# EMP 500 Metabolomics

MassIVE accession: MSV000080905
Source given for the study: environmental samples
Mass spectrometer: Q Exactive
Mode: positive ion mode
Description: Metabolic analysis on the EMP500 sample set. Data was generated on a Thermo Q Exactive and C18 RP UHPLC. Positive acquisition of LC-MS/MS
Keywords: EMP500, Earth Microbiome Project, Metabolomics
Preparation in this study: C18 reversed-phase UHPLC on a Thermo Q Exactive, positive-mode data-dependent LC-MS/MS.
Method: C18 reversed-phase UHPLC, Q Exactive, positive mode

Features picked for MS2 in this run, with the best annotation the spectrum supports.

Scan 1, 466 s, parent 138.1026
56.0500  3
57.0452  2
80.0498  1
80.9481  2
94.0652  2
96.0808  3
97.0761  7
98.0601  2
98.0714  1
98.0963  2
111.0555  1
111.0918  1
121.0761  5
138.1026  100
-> The ion is C7H12N3+.

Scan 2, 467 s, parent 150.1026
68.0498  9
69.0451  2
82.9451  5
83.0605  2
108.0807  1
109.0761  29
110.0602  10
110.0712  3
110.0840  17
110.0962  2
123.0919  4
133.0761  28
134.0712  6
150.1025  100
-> The ion is C8H12N3+.

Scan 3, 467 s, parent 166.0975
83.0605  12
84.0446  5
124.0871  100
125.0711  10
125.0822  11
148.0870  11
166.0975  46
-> Assigned ions: 148.0870 C8H10N3+, 125.0711 C6H9N2O+, 124.0871 C6H10N3+, 83.0605 C4H7N2+. The ion is C8H12N3O+.

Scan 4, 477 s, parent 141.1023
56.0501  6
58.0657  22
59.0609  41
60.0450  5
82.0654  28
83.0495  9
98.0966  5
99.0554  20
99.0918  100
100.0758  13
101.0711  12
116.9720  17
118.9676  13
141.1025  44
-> Peaks explained: 99.0918 C5H11N2+, 82.0654 C5H8N+, 59.0609 C2H7N2+. The ion is C7H13N2O+.

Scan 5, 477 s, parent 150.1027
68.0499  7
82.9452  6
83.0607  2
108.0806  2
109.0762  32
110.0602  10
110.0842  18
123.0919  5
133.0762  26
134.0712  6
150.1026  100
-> Main product ions: 134.0712 C7H8N3+, 133.0762 C8H9N2+, 109.0762 C6H9N2+, 68.0499 C4H6N+. The ion is C8H12N3+.

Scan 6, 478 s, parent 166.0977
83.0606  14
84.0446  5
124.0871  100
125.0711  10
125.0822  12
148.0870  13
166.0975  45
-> The ion is C8H12N3O+.

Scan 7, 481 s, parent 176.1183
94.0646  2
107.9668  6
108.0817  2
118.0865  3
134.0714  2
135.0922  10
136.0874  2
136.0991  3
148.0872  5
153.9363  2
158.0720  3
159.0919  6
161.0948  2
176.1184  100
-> The ion is C10H14N3+.

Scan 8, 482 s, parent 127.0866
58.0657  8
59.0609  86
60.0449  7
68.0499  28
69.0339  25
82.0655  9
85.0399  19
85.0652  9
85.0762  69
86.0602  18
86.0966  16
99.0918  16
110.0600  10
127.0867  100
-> The ion is C6H11N2O+.

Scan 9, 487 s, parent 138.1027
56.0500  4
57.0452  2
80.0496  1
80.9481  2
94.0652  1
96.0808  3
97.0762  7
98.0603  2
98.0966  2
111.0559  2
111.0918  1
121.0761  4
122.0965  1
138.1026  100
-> Peaks explained: 121.0761 C7H9N2+, 98.0966 C6H12N+, 97.0762 C5H9N2+, 96.0808 C6H10N+, 57.0452 C2H5N2+, 56.0500 C3H6N+. The ion is C7H12N3+.

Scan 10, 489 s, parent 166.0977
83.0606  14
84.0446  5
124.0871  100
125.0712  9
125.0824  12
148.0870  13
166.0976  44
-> Ion C8H12N3O+, likely [M+H]+ of C8H11N3O; structure open.
Ranked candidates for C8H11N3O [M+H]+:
- 9% N-(2,5-dimethylpyrimidin-4-yl)acetamide, CC(=O)Nc1nc(C)ncc1C (in silico)
- 4% CC(=O)Nc1cnc(C)nc1C (in silico)
- 4% CC(=O)Nc1nc(C)cnc1C (in silico)
- 83% not listed

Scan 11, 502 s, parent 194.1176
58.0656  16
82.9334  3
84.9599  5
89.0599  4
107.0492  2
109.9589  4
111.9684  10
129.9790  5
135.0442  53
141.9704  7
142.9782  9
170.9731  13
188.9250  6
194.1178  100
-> The ion is C11H16NO2+.
Ranked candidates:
- 6% 4-[2-(methylamino)propyl]benzoic acid, CNC(C)Cc1ccc(C(=O)O)cc1 as [M+H]+
- 6% 3,4-Methylenedioxy-N-methylamphetamine (MDMA), CNC(C)Cc1ccc2c(c1)OCO2 as [M+H]+
- 5% (4-carboxyphenyl)methyl-trimethylazanium, C[N+](C)(C)Cc1ccc(C(=O)O)cc1 as [M]+
- 83% not listed

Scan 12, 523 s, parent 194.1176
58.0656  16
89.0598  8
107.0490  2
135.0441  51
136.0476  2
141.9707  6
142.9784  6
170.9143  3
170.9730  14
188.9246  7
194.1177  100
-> The ion is C11H16NO2+.
Ranked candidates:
- 6% 4-[2-(methylamino)propyl]benzoic acid, CNC(C)Cc1ccc(C(=O)O)cc1 as [M+H]+
- 6% 3,4-Methylenedioxy-N-methylamphetamine (MDMA), CNC(C)Cc1ccc2c(c1)OCO2 as [M+H]+
- 5% (4-carboxyphenyl)methyl-trimethylazanium, C[N+](C)(C)Cc1ccc(C(=O)O)cc1 as [M]+
- 83% not listed
